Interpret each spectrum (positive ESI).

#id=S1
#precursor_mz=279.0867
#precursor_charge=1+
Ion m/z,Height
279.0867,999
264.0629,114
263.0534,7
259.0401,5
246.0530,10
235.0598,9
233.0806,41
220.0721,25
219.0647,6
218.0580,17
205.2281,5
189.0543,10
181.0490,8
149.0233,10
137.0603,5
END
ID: Ion C14H15O6+, likely [M+H]+ of C14H14O6; structure open. Likely class: Benzopyrans. (p = 0.96). tR 1.6 min.
Assigned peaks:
  m/z 137.0603 C8H9O2+ (loss of C6H6O4)
  m/z 149.0233 C8H5O3+ (loss of C6H10O3)
  m/z 181.0490 C9H9O4+ (loss of C5H6O2)
  m/z 189.0543 C11H9O3+ (loss of C3H6O3)
  m/z 218.0580 C12H10O4+•
  m/z 219.0647 C12H11O4+ (loss of C2H4O2)
  m/z 220.0721 C12H12O4+•
  m/z 233.0806 C13H13O4+ (loss of CH2O2)
  m/z 235.0598 C12H11O5+ (loss of C2H4O)
  m/z 264.0629 C13H12O6+•
  m/z 279.0867 precursor

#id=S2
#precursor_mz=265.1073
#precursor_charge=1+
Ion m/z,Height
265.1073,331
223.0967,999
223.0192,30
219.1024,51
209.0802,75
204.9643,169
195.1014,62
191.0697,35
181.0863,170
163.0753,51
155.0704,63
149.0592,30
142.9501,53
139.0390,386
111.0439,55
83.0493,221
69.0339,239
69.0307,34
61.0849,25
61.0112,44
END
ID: The ion is C14H17O5+. (p = 0.99). tR 1.7 min.
Assigned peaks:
  m/z 69.0339 C4H5O+ (loss of C10H12O4)
  m/z 83.0493 C5H7O+ (loss of C9H10O4)
  m/z 111.0439 C6H7O2+ (loss of C8H10O3)
  m/z 139.0390 C7H7O3+ (loss of C7H10O2)
  m/z 155.0704 C8H11O3+ (loss of C6H6O2)
  m/z 163.0753 C10H11O2+ (loss of C4H6O3)
  m/z 181.0863 C10H13O3+ (loss of C4H4O2)
  m/z 195.1014 C11H15O3+ (loss of C3H2O2)
  m/z 209.0802 C11H13O4+ (loss of C3H4O)
  m/z 219.1024 C13H15O3+ (loss of CH2O2)
  m/z 223.0967 C12H15O4+ (loss of C2H2O)
  m/z 265.1073 precursor

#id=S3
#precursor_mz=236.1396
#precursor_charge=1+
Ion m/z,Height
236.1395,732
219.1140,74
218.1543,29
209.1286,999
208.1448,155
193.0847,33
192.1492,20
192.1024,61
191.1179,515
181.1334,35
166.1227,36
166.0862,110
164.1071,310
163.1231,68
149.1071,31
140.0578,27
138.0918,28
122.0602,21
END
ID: Tentative composition C12H18N3O2+. (p = 0.89). tR 1.7 min.
Assigned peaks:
  m/z 163.1231 C10H15N2+ (loss of C2H3NO2)
  m/z 164.1071 C10H14NO+ (loss of C2H4N2O)
  m/z 166.0862 C9H12NO2+ (loss of C3H6N2)
  m/z 191.1179 C11H15N2O+ (loss of CH3NO)
  m/z 192.1024 C11H14NO2+ (loss of CH4N2)
  m/z 208.1448 C11H18N3O+ (loss of CO)
  m/z 209.1286 C11H17N2O2+ (loss of HCN)
  m/z 236.1395 precursor

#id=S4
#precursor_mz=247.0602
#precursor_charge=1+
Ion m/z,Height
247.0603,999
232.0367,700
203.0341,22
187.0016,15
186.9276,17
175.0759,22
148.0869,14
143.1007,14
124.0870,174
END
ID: Ion C13H11O5+, likely [M+H]+ of C13H10O5; structure open. (p = 0.99). tR 1.7 min.
Chance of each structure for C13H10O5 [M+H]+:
  5,6-dimethoxyfuro[2,3-h]chromen-2-one, COc1c(OC)c2occc2c2oc(=O)ccc12, p=0.15
  4,7-dimethoxyfuro[3,2-g]chromen-5-one, COc1cc(=O)c2c(OC)c3ccoc3cc2o1, p=0.06
  4,5-dimethoxyfuro[3,2-f]chromen-7-one, COc1c(OC)c2oc(=O)ccc2c2ccoc12, p=0.05
  2,3-dimethoxyfuro[3,2-g]chromen-7-one, COc1oc2cc3oc(=O)ccc3cc2c1OC, p=0.04
  3,4-dimethoxyfuro[3,2-g]chromen-7-one, COc1coc2cc3oc(=O)ccc3c(OC)c12, p=0.03
  none of these, p=0.67
Assigned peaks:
  m/z 232.0367 C12H8O5+•
  m/z 247.0603 precursor

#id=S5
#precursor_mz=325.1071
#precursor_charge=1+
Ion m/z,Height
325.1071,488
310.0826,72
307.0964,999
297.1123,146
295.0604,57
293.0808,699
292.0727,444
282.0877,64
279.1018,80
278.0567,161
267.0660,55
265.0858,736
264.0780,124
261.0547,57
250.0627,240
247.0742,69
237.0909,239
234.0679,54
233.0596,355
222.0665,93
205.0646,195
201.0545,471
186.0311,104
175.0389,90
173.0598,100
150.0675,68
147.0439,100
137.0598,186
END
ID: The ion is C19H17O5+. (p = 1.00). tR 1.7 min.
Assigned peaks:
  m/z 137.0598 C8H9O2+ (loss of C11H8O3)
  m/z 147.0439 C9H7O2+ (loss of C10H10O3)
  m/z 173.0598 C11H9O2+ (loss of C8H8O3)
  m/z 175.0389 C10H7O3+ (loss of C9H10O2)
  m/z 186.0311 C11H6O3+•
  m/z 201.0545 C12H9O3+ (loss of C7H8O2)
  m/z 205.0646 C15H9O+ (loss of C4H8O4)
  m/z 233.0596 C16H9O2+ (loss of C3H8O3)
  m/z 237.0909 C16H13O2+ (loss of C3H4O3)
  m/z 250.0627 C16H10O3+•
  m/z 261.0547 C17H9O3+ (loss of C2H8O2)
  m/z 264.0780 C17H12O3+•
  m/z 265.0858 C17H13O3+ (loss of C2H4O2)
  m/z 267.0660 C16H11O4+ (loss of C3H6O)
  m/z 278.0567 C17H10O4+•
  m/z 279.1018 C18H15O3+ (loss of CH2O2)
  m/z 292.0727 C18H12O4+•
  m/z 293.0808 C18H13O4+ (loss of CH4O)
  m/z 295.0604 C17H11O5+ (loss of C2H6)
  m/z 297.1123 C18H17O4+ (loss of CO)
  m/z 307.0964 C19H15O4+ (loss of H2O)
  m/z 325.1071 precursor

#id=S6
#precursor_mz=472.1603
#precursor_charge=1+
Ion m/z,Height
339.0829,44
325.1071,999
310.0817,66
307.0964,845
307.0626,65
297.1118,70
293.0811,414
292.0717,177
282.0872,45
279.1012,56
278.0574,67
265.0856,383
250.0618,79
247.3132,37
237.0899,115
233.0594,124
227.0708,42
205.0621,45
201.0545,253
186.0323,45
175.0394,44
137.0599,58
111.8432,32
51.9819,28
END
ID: The ion is C24H26NO9+. (p = 0.99). tR 1.7 min.
Assigned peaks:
  m/z 137.0599 C8H9O2+
  m/z 175.0394 C10H7O3+
  m/z 201.0545 C12H9O3+
  m/z 227.0708 C14H11O3+
  m/z 233.0594 C16H9O2+
  m/z 265.0856 C17H13O3+
  m/z 279.1012 C18H15O3+ (loss of C6H11NO6)
  m/z 293.0811 C18H13O4+ (loss of C6H13NO5)
  m/z 297.1118 C18H17O4+ (loss of C6H9NO5)
  m/z 307.0964 C19H15O4+ (loss of C5H11NO5)
  m/z 325.1071 C19H17O5+ (loss of C5H9NO4)

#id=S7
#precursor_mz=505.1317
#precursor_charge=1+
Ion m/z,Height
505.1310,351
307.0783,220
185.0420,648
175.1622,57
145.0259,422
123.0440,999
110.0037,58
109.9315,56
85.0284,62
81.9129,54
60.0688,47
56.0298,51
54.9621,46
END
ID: Ion C22H26NaO12+, likely [M+Na]+ of C22H26O12; structure open. (p = 0.92). tR 1.8 min.
Chance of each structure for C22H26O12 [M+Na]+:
  COc1cc(C(=O)OCc2ccc(OC3OC(CO)C(O)C(O)C3O)c(O)c2)cc(OC)c1O, p=0.31
  none of these, p=0.69
Assigned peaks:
  m/z 85.0284 C4H5O2+
  m/z 123.0440 C7H7O2+
  m/z 145.0259 C7H6NaO2+
  m/z 185.0420 C6H10NaO5+
  m/z 307.0783 C13H16NaO7+ (loss of C9H10O5)
  m/z 505.1310 precursor

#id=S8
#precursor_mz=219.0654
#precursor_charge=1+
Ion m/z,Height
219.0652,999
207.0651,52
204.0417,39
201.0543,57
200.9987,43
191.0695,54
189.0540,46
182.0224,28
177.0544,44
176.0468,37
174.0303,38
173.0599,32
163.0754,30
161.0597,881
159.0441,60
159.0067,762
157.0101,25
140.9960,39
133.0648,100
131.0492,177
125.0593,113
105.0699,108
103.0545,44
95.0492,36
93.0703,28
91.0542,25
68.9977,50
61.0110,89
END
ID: The ion is C12H11O4+. (p = 1.00). tR 1.9 min.
Chance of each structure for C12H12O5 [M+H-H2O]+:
  Murrayacarpin B, COc1cc(OC)c2ccc(=O)oc2c1CO, p=0.20
  COc1cc2oc(=O)ccc2c(OC)c1CO (in silico), p=0.08
  none of these, p=0.72
Assigned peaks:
  m/z 68.9977 C3HO2+ (loss of C9H10O2)
  m/z 95.0492 C6H7O+ (loss of C6H4O3)
  m/z 103.0545 C8H7+ (loss of C4H4O4)
  m/z 105.0699 C8H9+ (loss of C4H2O4)
  m/z 131.0492 C9H7O+ (loss of C3H4O3)
  m/z 133.0648 C9H9O+ (loss of C3H2O3)
  m/z 159.0441 C10H7O2+ (loss of C2H4O2)
  m/z 161.0597 C10H9O2+ (loss of C2H2O2)
  m/z 177.0544 C10H9O3+ (loss of C2H2O)
  m/z 189.0540 C11H9O3+ (loss of CH2O)
  m/z 191.0695 C11H11O3+ (loss of CO)
  m/z 201.0543 C12H9O3+ (loss of H2O)
  m/z 219.0652 precursor

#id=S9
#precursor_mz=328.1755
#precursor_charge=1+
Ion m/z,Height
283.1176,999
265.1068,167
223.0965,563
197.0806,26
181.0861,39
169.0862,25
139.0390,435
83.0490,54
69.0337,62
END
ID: The ion is C16H26NO6+. (p = 0.97). tR 1.9 min.
Assigned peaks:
  m/z 69.0337 C4H5O+
  m/z 83.0490 C5H7O+
  m/z 139.0390 C7H7O3+ (loss of C9H19NO3)
  m/z 223.0965 C12H15O4+ (loss of C4H11NO2)
  m/z 265.1068 C14H17O5+ (loss of C2H9NO)
  m/z 283.1176 C14H19O6+ (loss of C2H7N)

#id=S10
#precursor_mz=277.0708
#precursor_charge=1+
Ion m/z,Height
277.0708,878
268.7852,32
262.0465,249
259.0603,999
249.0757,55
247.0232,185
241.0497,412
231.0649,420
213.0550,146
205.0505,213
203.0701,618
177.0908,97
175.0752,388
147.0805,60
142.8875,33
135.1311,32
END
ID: Ion C14H13O6+, likely [M+H]+ of C14H12O6; structure open. (p = 0.87). tR 1.9 min.
Assigned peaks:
  m/z 147.0805 C10H11O+ (loss of C4H2O5)
  m/z 175.0752 C11H11O2+ (loss of C3H2O4)
  m/z 177.0908 C11H13O2+ (loss of C3O4)
  m/z 203.0701 C12H11O3+ (loss of C2H2O3)
  m/z 205.0505 C11H9O4+ (loss of C3H4O2)
  m/z 213.0550 C13H9O3+ (loss of CH2O2 + H2O)
  m/z 231.0649 C13H11O4+ (loss of CH2O2)
  m/z 241.0497 C14H9O4+ (loss of 2 H2O)
  m/z 247.0232 C12H7O6+ (loss of C2H6)
  m/z 249.0757 C13H13O5+ (loss of CO)
  m/z 259.0603 C14H11O5+ (loss of H2O)
  m/z 262.0465 C13H10O6+•
  m/z 277.0708 precursor

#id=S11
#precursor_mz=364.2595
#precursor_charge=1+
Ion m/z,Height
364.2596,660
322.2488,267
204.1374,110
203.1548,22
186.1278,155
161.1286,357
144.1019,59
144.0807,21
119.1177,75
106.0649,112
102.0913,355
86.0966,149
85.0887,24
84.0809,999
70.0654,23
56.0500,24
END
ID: Tentative composition C20H34N3O3+. (p = 0.59). tR 1.9 min.
Assigned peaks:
  m/z 84.0809 C5H10N+
  m/z 86.0966 C5H12N+
  m/z 102.0913 C5H12NO+
  m/z 106.0649 C7H8N+
  m/z 119.1177 C5H15N2O+
  m/z 144.1019 C7H14NO2+
  m/z 161.1286 C7H17N2O2+
  m/z 186.1278 C13H16N+ (loss of C7H18N2O3)
  m/z 204.1374 C13H18NO+ (loss of C7H16N2O2)
  m/z 322.2488 C18H32N3O2+ (loss of C2H2O)
  m/z 364.2596 precursor

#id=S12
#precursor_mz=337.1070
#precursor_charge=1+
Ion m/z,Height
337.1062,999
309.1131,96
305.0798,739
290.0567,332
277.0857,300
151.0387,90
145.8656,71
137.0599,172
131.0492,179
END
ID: The ion is C20H17O5+. (p = 0.98). tR 2.0 min.
Assigned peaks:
  m/z 131.0492 C9H7O+
  m/z 137.0599 C8H9O2+
  m/z 151.0387 C8H7O3+ (loss of C12H10O2)
  m/z 277.0857 C18H13O3+ (loss of C2H4O2)
  m/z 290.0567 C18H10O4+•
  m/z 305.0798 C19H13O4+ (loss of CH4O)
  m/z 309.1131 C19H17O4+ (loss of CO)
  m/z 337.1062 precursor

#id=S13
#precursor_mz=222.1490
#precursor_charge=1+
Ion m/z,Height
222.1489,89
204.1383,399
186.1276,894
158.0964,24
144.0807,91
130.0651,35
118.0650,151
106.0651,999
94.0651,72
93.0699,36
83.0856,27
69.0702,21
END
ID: The ion is C13H20NO2+. (p = 0.99). tR 2.0 min.
Assigned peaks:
  m/z 94.0651 C6H8N+ (loss of C7H12O2)
  m/z 106.0651 C7H8N+ (loss of C6H12O2)
  m/z 118.0650 C8H8N+ (loss of C5H12O2)
  m/z 144.0807 C10H10N+ (loss of C3H10O2)
  m/z 186.1276 C13H16N+ (loss of 2 H2O)
  m/z 204.1383 C13H18NO+ (loss of H2O)
  m/z 222.1489 precursor

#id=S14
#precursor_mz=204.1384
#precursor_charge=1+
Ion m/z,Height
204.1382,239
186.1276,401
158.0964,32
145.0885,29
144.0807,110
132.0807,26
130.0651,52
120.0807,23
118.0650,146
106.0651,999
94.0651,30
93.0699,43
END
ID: The ion is C13H18NO+. (p = 1.00) Co-elutes with S13, which gives this ion as a fragment: possibly formed in the source. tR 2.0 min.
Assigned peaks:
  m/z 93.0699 C7H9+ (loss of C6H9NO)
  m/z 106.0651 C7H8N+ (loss of C6H10O)
  m/z 118.0650 C8H8N+ (loss of C5H10O)
  m/z 130.0651 C9H8N+ (loss of C4H10O)
  m/z 144.0807 C10H10N+ (loss of C3H8O)
  m/z 186.1276 C13H16N+ (loss of H2O)
  m/z 204.1382 precursor

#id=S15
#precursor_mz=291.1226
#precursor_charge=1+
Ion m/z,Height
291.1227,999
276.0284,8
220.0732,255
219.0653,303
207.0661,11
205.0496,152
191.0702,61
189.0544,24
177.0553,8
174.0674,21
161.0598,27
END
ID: Ion C16H19O5+, likely [M+H]+ of C16H18O5; structure open. Likely class: Coumarins and derivatives. (p = 1.00). tR 2.1 min.
Chance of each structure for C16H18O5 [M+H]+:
  Toddanol, C=C(C)C(O)Cc1c(OC)cc2oc(=O)ccc2c1OC, p=0.10
  none of these, p=0.90
Assigned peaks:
  m/z 161.0598 C10H9O2+ (loss of C6H10O3)
  m/z 189.0544 C11H9O3+ (loss of C5H10O2)
  m/z 191.0702 C11H11O3+ (loss of C5H8O2)
  m/z 205.0496 C11H9O4+ (loss of C5H10O)
  m/z 219.0653 C12H11O4+ (loss of C4H8O)
  m/z 220.0732 C12H12O4+•
  m/z 291.1227 precursor

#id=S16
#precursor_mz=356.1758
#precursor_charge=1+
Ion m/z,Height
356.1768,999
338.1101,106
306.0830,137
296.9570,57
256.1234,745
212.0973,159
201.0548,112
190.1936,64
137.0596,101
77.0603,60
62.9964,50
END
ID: Not annotated. tR 2.1 min.

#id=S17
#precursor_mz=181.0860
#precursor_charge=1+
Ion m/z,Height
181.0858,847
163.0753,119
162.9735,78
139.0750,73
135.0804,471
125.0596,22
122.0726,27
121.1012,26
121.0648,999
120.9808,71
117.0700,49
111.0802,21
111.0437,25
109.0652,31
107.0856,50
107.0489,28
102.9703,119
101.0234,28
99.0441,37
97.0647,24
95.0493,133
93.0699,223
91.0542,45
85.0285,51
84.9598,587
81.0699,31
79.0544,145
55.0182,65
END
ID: The ion is C10H13O3+. (p = 1.00). tR 2.1 min.
Assigned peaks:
  m/z 55.0182 C3H3O+ (loss of C7H10O2)
  m/z 79.0544 C6H7+ (loss of C4H6O3)
  m/z 85.0285 C4H5O2+ (loss of C6H8O)
  m/z 91.0542 C7H7+ (loss of C3H6O3)
  m/z 93.0699 C7H9+ (loss of C3H4O3)
  m/z 95.0493 C6H7O+ (loss of C4H6O2)
  m/z 107.0856 C8H11+ (loss of C2H2O3)
  m/z 117.0700 C9H9+ (loss of CH2O2 + H2O)
  m/z 121.0648 C8H9O+ (loss of C2H4O2)
  m/z 135.0804 C9H11O+ (loss of CH2O2)
  m/z 139.0750 C8H11O2+ (loss of C2H2O)
  m/z 163.0753 C10H11O2+ (loss of H2O)
  m/z 181.0858 precursor

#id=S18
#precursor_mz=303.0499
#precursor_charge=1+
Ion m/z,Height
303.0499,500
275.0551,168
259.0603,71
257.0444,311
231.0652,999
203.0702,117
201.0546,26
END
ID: The ion is C15H11O7+. (p = 1.00). tR 2.1 min.
Assigned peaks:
  m/z 203.0702 C12H11O3+ (loss of C3O4)
  m/z 231.0652 C13H11O4+ (loss of C2O3)
  m/z 257.0444 C14H9O5+ (loss of CH2O2)
  m/z 259.0603 C14H11O5+ (loss of CO2)
  m/z 275.0551 C14H11O6+ (loss of CO)
  m/z 303.0499 precursor

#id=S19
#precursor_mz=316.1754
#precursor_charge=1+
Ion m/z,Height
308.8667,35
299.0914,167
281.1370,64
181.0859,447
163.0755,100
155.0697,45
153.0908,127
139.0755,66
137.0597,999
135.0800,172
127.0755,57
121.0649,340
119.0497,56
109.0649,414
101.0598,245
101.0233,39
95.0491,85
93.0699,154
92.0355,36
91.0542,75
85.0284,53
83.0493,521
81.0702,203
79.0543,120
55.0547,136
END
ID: [M+NH4]+, C15H22O6, CC=C(C)C(=O)OC1CCC(=O)OC1C=CC(O)C(C)O, [2-[(E)-3,4-dihydroxypent-1-enyl]-6-oxooxan-3-yl] (E)-2-methylbut-2-enoate [level 2] Stereochemistry is not determined. Compound class: Lactones. tR 2.1 min.
Assigned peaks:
  m/z 55.0547 C4H7+ (*C(C)=CC)
  m/z 79.0543 C6H7+
  m/z 81.0702 C6H9+
  m/z 83.0493 C5H7O+ (*C(=O)C(C)=CC)
  m/z 91.0542 C7H7+
  m/z 93.0699 C7H9+
  m/z 95.0491 C6H7O+
  m/z 101.0598 C5H9O2+
  m/z 109.0649 C7H9O+
  m/z 119.0497 C8H7O+ (loss of C7H19NO5)
  m/z 121.0649 C8H9O+ (loss of C7H17NO5)
  m/z 135.0800 C9H11O+ (loss of C6H15NO5)
  m/z 137.0597 C8H9O2+ (loss of C7H17NO4)
  m/z 139.0755 C8H11O2+ (loss of C7H15NO4)
  m/z 153.0908 C9H13O2+ (loss of C6H13NO4)
  m/z 163.0755 C10H11O2+ (loss of C5H15NO4)
  m/z 181.0859 C10H13O3+ (loss of C5H13NO3)

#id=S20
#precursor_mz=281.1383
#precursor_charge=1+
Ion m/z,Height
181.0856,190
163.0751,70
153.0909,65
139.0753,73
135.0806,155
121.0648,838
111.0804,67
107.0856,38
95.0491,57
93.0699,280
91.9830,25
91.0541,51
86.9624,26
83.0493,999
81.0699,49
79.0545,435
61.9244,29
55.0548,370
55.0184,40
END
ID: The ion is C15H21O5+. Likely class: Lactones. (p = 1.00). tR 2.1 min.
Assigned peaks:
  m/z 55.0548 C4H7+
  m/z 79.0545 C6H7+
  m/z 81.0699 C6H9+
  m/z 83.0493 C5H7O+ (loss of C10H14O4)
  m/z 91.0541 C7H7+ (loss of C8H14O5)
  m/z 93.0699 C7H9+ (loss of C8H12O5)
  m/z 95.0491 C6H7O+ (loss of C9H14O4)
  m/z 111.0804 C7H11O+ (loss of C8H10O4)
  m/z 121.0648 C8H9O+ (loss of C7H12O4)
  m/z 135.0806 C9H11O+ (loss of C6H10O4)
  m/z 139.0753 C8H11O2+ (loss of C7H10O3)
  m/z 153.0909 C9H13O2+ (loss of C6H8O3)
  m/z 163.0751 C10H11O2+ (loss of C5H10O3)
  m/z 181.0856 C10H13O3+ (loss of C5H8O2)

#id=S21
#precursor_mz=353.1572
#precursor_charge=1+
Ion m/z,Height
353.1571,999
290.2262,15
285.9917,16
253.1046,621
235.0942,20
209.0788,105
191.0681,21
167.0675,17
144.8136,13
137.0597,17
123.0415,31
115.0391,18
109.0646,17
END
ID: Ion C16H26NaO7+, likely [M+Na]+ of C16H26O7; structure open. (p = 0.99). tR 2.2 min.
Chance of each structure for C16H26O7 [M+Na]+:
  Diaporthester A, CC=C(C)C(=O)OC(CCC(=O)OC)C(O)C=CC(O)C(C)O, p=0.30
  CC=C(C)C(=O)OC(C=CC(O)C(C)O)C(O)CCC(=O)OC (in silico), p=0.09
  none of these, p=0.61
Assigned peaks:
  m/z 123.0415 C5H8NaO2+
  m/z 209.0788 C9H14NaO4+ (loss of C7H12O3)
  m/z 253.1046 C11H18NaO5+ (loss of C5H8O2)
  m/z 353.1571 precursor

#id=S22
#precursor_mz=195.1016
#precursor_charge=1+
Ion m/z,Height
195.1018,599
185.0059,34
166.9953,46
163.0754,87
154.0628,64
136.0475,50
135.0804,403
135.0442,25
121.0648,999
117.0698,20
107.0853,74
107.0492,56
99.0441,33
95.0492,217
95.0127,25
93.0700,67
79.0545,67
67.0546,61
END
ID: The ion is C11H15O3+. (p = 0.99). tR 2.2 min.
Assigned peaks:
  m/z 67.0546 C5H7+ (loss of C6H8O3)
  m/z 79.0545 C6H7+ (loss of C5H8O3)
  m/z 93.0700 C7H9+ (loss of C4H6O3)
  m/z 95.0492 C6H7O+ (loss of C5H8O2)
  m/z 107.0492 C7H7O+ (loss of C4H8O2)
  m/z 107.0853 C8H11+ (loss of C3H4O3)
  m/z 121.0648 C8H9O+ (loss of C3H6O2)
  m/z 135.0804 C9H11O+ (loss of C2H4O2)
  m/z 163.0754 C10H11O2+ (loss of CH4O)
  m/z 195.1018 precursor

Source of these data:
Instrument: Q Exactive
Preparation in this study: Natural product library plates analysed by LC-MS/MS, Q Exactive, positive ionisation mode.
This injection: material: natural product library plate; method: Q Exactive, positive mode
Data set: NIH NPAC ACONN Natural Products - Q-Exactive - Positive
